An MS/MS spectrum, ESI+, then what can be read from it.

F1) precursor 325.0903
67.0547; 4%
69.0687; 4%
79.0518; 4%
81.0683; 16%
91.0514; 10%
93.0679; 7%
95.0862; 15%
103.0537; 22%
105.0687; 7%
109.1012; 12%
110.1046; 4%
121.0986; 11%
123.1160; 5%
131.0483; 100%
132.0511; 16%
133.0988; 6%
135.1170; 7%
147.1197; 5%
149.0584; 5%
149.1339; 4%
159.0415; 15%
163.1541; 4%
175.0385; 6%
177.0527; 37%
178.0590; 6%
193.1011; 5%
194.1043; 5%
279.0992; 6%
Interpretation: Ion formula C15H17O8+; adduct and structure open. Eluted at 538 s.
Peak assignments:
  69.0687 = C5H9+
  81.0683 = C6H9+
  93.0679 = C7H9+
  95.0862 = C7H11+
  103.0537 = C8H7+
  105.0687 = C8H9+
  109.1012 = C8H13+
  131.0483 = C9H7O+
  149.0584 = C9H9O2+
  175.0385 = C10H7O3+
  177.0527 = C10H9O3+

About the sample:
Species: Eremophila cryptothrix
Acquired on: micrOTOF-Q II
This injection: setting: eremean; phylogenetic clade: h11; material: leaf extract
Data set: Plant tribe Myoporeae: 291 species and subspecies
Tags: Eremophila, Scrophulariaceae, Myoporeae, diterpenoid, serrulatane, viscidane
